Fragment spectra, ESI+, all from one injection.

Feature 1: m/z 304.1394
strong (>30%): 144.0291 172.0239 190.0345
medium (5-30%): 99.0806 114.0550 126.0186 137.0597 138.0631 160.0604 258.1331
Best ion formula, uncertain: C13H22NO7+. Estimated probability 0.51. Retention time: 1.9 min.
Assigned peaks: 99.0806 C6H11O+; 114.0550 C5H8NO2+ (C8H14O5 lost); 126.0186 C5H4NO3+ (C8H18O4 lost); 137.0597 C8H9O2+ (C5H13NO5 lost); 144.0291 C5H6NO4+ (C8H16O3 lost); 160.0604 C6H10NO4+ (C7H12O3 lost); 172.0239 C6H6NO5+ (C7H16O2 lost); 190.0345 C6H8NO6+ (C7H14O lost); 258.1331 C12H20NO5+ (CH2O2 lost)

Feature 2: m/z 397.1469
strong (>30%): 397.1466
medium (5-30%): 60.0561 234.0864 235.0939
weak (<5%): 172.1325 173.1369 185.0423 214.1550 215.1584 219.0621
Ion C17H26NaO9+, likely [M+Na]+ of C17H26O9; structure open. Estimated probability 0.99. Retention time: 2.1 min.
Candidates for C17H26O9 [M+Na]+, with the chance of each: Dihydrosyringin, COc1cc(CCCO)cc(OC)c1OC1OC(CO)C(O)C(O)C1O: 0.10; other: 0.90
Assigned peaks: 185.0423 C6H10NaO5+; 219.0621 C10H12NaO4+ (C7H14O5 lost); 234.0864 C11H15NaO4+•; 235.0939 C11H16NaO4+ (C6H10O5 lost); 397.1466 precursor

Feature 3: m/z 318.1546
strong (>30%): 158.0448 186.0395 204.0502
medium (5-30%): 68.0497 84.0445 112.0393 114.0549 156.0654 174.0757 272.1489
Ion C14H24NO7+, likely [M+H]+ of C14H23NO7; structure open. Likely class: Carboxylic acids and derivatives. Estimated probability 0.98. Retention time: 2.3 min.
Assigned peaks: 68.0497 C4H6N+; 84.0445 C4H6NO+; 112.0393 C5H6NO2+; 114.0549 C5H8NO2+; 156.0654 C7H10NO3+ (C7H14O4 lost); 158.0448 C6H8NO4+ (C8H16O3 lost); 174.0757 C7H12NO4+ (C7H12O3 lost); 186.0395 C7H8NO5+ (C7H16O2 lost); 204.0502 C7H10NO6+ (C7H14O lost); 272.1489 C13H22NO5+ (CH2O2 lost)

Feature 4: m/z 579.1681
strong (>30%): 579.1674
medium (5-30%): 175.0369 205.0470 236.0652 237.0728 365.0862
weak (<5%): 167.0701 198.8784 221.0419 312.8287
Ion C25H32NaO14+, likely [M+Na]+ of C25H32O14; structure open. Likely class: Tannins. Estimated probability 0.96. Retention time: 2.6 min.
Candidates for C25H32O14 [M+Na]+, with the chance of each: COc1cc(C(O)C(O)CO)ccc1OC1OC(COC(=O)c2cc(OC)c(O)c(OC)c2)C(O)C(O)C1O (in silico): 0.15; COc1cc(C(=O)OCC2OC(Oc3c(OC)cc(C(O)CO)cc3OC)C(O)C(O)C2O)cc(OC)c1O (in silico): 0.03; other: 0.82
Assigned peaks: 167.0701 C9H11O3+; 175.0369 C8H8NaO3+; 205.0470 C9H10NaO4+; 221.0419 C9H10NaO5+; 236.0652 C10H13NaO5+•; 237.0728 C10H14NaO5+; 365.0862 C17H17O9+; 579.1674 precursor

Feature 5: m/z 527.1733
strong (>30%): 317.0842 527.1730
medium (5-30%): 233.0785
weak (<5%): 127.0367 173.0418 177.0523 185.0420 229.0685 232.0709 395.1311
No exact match. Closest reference: 3-[4-(beta-D-Glucopyranosyloxy)-3,5-dimethoxyphenyl]-2-propen-1-yl beta-D-glucopyranoside, COc1cc(C=CCOC2OC(CO)C(O)C(O)C2O)cc(OC)c1OC1OC(CO)C(O)C(O)C1O ([M+Na]+ 557.1841), shifted by -30.0106 (-CH2O). Formula C22H32O13, [M+Na]+. The scaffold is a hypothesis. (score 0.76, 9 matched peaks). Retention time: 2.7 min.
Assigned peaks: 127.0367 C4H8NaO3+; 173.0418 C5H10NaO5+; 185.0420 C6H10NaO5+; 229.0685 C8H14NaO6+; 233.0785 C11H14NaO4+; 317.0842 C11H18NaO9+; 395.1311 C17H24NaO9+ (C5H8O4 lost); 527.1730 precursor

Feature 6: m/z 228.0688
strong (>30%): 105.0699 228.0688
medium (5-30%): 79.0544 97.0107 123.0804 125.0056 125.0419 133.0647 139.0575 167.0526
Best ion formula, uncertain: C10H14NO3S+. Estimated probability 0.76. Retention time: 2.8 min.
Assigned peaks: 79.0544 C6H7+ (C4H7NO3S lost); 97.0107 C5H5S+ (C5H9NO3 lost); 105.0699 C8H9+ (C2H5NO3S lost); 123.0804 C8H11O+ (C2H3NO2S lost); 125.0056 C6H5OS+ (C4H9NO2 lost); 125.0419 C7H9S+ (C3H5NO3 lost); 133.0647 C9H9O+ (CH5NO2S lost); 139.0575 C8H11S+ (C2H3NO3 lost); 167.0526 C9H11OS+ (CH3NO2 lost); 228.0688 precursor

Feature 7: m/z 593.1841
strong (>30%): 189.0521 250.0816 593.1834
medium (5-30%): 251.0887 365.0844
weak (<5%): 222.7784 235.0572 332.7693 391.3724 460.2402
Ion C26H34NaO14+, likely [M+Na]+ of C26H34O14; structure open. Likely class: Tannins. Estimated probability 0.97. Retention time: 2.8 min.
Candidates for C26H34O14 [M+Na]+, with the chance of each: COc1cc(C(=O)OCC2OC(Oc3c(OC)cc(CC(O)CO)cc3OC)C(O)C(O)C2O)cc(OC)c1O (in silico): 0.19; other: 0.81
Assigned peaks: 189.0521 C9H10NaO3+; 235.0572 C10H12NaO5+; 250.0816 C11H15NaO5+•; 251.0887 C11H16NaO5+; 365.0844 C15H18NaO9+; 593.1834 precursor

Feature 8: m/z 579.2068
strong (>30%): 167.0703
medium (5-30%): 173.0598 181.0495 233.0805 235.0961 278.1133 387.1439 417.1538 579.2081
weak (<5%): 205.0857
Ion formula C28H35O13+; adduct and structure open. Likely class: Lignan glycosides. Estimated probability 1.00. Retention time: 2.8 min.
Assigned peaks: 167.0703 C9H11O3+; 173.0598 C11H9O2+; 181.0495 C9H9O4+; 205.0857 C12H13O3+; 233.0805 C13H13O4+; 235.0961 C13H15O4+; 387.1439 C21H23O7+ (C7H12O6 lost); 417.1538 C22H25O8+ (C6H10O5 lost); 579.2081 precursor

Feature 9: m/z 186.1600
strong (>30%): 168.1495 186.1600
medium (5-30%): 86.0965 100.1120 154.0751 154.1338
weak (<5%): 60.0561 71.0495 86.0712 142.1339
Ion formula C9H20N3O+; adduct and structure open. Estimated probability 0.98. Retention time: 2.9 min.
Assigned peaks: 86.0712 C3H8N3+ (C6H12O lost); 86.0965 C5H12N+ (C4H8N2O lost); 100.1120 C6H14N+ (C3H6N2O lost); 142.1339 C7H16N3+ (C2H4O lost); 154.1338 C8H16N3+ (CH4O lost); 168.1495 C9H18N3+ (H2O lost); 186.1600 precursor

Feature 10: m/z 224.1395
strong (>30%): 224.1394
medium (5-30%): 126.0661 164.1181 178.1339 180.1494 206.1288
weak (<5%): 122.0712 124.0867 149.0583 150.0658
Ion C11H18N3O2+, likely [M+H]+ of C11H17N3O2; structure open. Estimated probability 0.86. Retention time: 3.0 min.
Assigned peaks: 122.0712 C6H8N3+ (C5H10O2 lost); 124.0867 C6H10N3+ (C5H8O2 lost); 126.0661 C5H8N3O+ (C6H10O lost); 149.0583 C7H7N3O+•; 150.0658 C7H8N3O+ (C4H10O lost); 164.1181 C9H14N3+ (C2H4O2 lost); 178.1339 C10H16N3+ (CH2O2 lost); 180.1494 C10H18N3+ (CO2 lost); 206.1288 C11H16N3O+ (H2O lost); 224.1394 precursor

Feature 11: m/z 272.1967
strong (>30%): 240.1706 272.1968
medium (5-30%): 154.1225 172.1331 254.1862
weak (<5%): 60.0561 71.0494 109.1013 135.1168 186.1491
Ion C13H26N3O3+, likely [M+H]+ of C13H25N3O3; structure open. Estimated probability 0.76. Retention time: 3.2 min.
Assigned peaks: 154.1225 C9H16NO+ (C4H10N2O2 lost); 172.1331 C9H18NO2+ (C4H8N2O lost); 240.1706 C12H22N3O2+ (CH4O lost); 254.1862 C13H24N3O2+ (H2O lost); 272.1968 precursor

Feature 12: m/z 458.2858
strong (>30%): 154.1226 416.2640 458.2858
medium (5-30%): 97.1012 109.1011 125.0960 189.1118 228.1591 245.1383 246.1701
Ion C22H40N3O7+, likely [M+H]+ of C22H39N3O7; structure open. Estimated probability 0.77. Retention time: 3.3 min.
Assigned peaks: 97.1012 C7H13+; 109.1011 C8H13+; 125.0960 C8H13O+; 154.1226 C9H16NO+; 189.1118 C9H17O4+; 228.1591 C12H22NO3+; 245.1383 C12H21O5+; 246.1701 C12H24NO4+; 416.2640 C21H38NO7+ (CH2N2 lost); 458.2858 precursor

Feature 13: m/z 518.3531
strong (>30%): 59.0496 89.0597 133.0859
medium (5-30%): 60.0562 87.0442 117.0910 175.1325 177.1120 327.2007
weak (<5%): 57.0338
Ion C23H52NO11+, likely [M+NH4]+ of C23H48O11; structure open. Likely class: Organooxygen compounds. Estimated probability 0.97. Retention time: 3.4 min.
Candidates for C23H48O11 [M+NH4]+, with the chance of each: CC(CO)OCC(C)OCC(C)OCCOCCOCCOCCOCCOCCOCCO (in silico): 0.16; other: 0.84
Assigned peaks: 57.0338 C3H5O+; 59.0496 C3H7O+; 87.0442 C4H7O2+; 89.0597 C4H9O2+; 117.0910 C6H13O2+; 133.0859 C6H13O3+; 175.1325 C9H19O3+; 177.1120 C8H17O4+; 327.2007 C14H31O8+ (C9H21NO3 lost)

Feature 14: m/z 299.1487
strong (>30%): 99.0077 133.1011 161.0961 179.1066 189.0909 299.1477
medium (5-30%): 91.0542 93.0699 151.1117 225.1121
Ion C15H23O6+, likely [M+H]+ of C15H22O6; structure open. Estimated probability 0.80. Retention time: 3.5 min.
Assigned peaks: 91.0542 C7H7+; 93.0699 C7H9+; 99.0077 C4H3O3+; 133.1011 C10H13+ (C5H10O6 lost); 151.1117 C10H15O+ (C5H8O5 lost); 161.0961 C11H13O+ (C4H10O5 lost); 179.1066 C11H15O2+ (C4H8O4 lost); 189.0909 C12H13O2+ (C3H10O4 lost); 225.1121 C12H17O4+ (C3H6O2 lost); 299.1477 precursor

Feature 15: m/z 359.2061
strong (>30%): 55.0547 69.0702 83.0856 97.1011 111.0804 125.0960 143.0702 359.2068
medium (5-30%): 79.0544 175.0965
Ion formula C18H31O7+; adduct and structure open. Estimated probability 0.94. Retention time: 3.9 min.
Assigned peaks: 55.0547 C4H7+; 69.0702 C5H9+; 79.0544 C6H7+; 83.0856 C6H11+; 97.1011 C7H13+; 111.0804 C7H11O+; 125.0960 C8H13O+; 143.0702 C7H11O3+; 175.0965 C8H15O4+ (C10H16O3 lost); 359.2068 precursor

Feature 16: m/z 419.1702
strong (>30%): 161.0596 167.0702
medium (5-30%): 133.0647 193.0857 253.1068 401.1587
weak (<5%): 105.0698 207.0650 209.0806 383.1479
Ion formula C22H27O8+; adduct and structure open. Likely class: Furanoid lignans. Estimated probability 1.00. Retention time: 4.0 min.
Assigned peaks: 105.0698 C8H9+; 133.0647 C9H9O+; 161.0596 C10H9O2+; 167.0702 C9H11O3+; 193.0857 C11H13O3+; 253.1068 C13H17O5+ (C9H10O3 lost); 401.1587 C22H25O7+ (H2O lost)

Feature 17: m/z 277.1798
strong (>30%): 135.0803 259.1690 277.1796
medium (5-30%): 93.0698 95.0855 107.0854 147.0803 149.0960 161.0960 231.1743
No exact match. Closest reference: FA 18:2;O3 ([M+H-2H2O]+ 293.2111), shifted by -16.0313 (-CH4). That gives C17H25O3+. The link is tentative. Retention time: 4.0 min.
Assigned peaks: 93.0698 C7H9+ (C10H16O3 lost); 95.0855 C7H11+ (C10H14O3 lost); 107.0854 C8H11+ (C9H14O3 lost); 135.0803 C9H11O+ (C8H14O2 lost); 147.0803 C10H11O+ (C7H14O2 lost); 149.0960 C10H13O+ (C7H12O2 lost); 231.1743 C16H23O+ (CH2O2 lost); 259.1690 C17H23O2+ (H2O lost); 277.1796 precursor

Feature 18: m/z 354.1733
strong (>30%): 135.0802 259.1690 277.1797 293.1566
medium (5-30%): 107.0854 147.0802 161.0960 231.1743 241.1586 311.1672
Ion formula C18H28NO4S+; adduct and structure open. Estimated probability 0.96. Retention time: 4.1 min.
Assigned peaks: 107.0854 C8H11+; 135.0802 C9H11O+; 147.0802 C10H11O+; 161.0960 C11H13O+ (C7H15NO3S lost); 231.1743 C16H23O+ (C2H5NO3S lost); 241.1586 C17H21O+ (CH7NO3S lost); 259.1690 C17H23O2+ (CH5NO2S lost); 277.1797 C17H25O3+ (CH3NOS lost); 293.1566 C17H25O2S+ (CH3NO2 lost); 311.1672 C17H27O3S+ (HNCO lost)

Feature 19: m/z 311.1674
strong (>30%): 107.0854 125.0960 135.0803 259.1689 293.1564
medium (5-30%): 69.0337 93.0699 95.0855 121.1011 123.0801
Best ion formula, uncertain: C17H27O3S+. Estimated probability 0.82. Retention time: 4.1 min.
Assigned peaks: 69.0337 C4H5O+; 93.0699 C7H9+; 95.0855 C7H11+; 107.0854 C8H11+; 121.1011 C9H13+ (C8H14O3S lost); 123.0801 C8H11O+ (C9H16O2S lost); 125.0960 C8H13O+ (C9H14O2S lost); 135.0803 C9H11O+ (C8H16O2S lost); 259.1689 C17H23O2+ (H4OS lost); 293.1564 C17H25O2S+ (H2O lost)

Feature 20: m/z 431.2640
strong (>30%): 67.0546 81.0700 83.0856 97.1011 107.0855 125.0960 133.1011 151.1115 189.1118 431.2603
Ion C22H39O8+, likely [M+H]+ of C22H38O8; structure open. Estimated probability 0.82. Retention time: 4.3 min.
Assigned peaks: 67.0546 C5H7+; 81.0700 C6H9+; 83.0856 C6H11+; 97.1011 C7H13+; 107.0855 C8H11+; 125.0960 C8H13O+; 133.1011 C10H13+; 151.1115 C10H15O+; 189.1118 C9H17O4+; 431.2603 precursor

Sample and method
Source given for the study: environmental samples
Mass spectrometer: Q Exactive
Sample: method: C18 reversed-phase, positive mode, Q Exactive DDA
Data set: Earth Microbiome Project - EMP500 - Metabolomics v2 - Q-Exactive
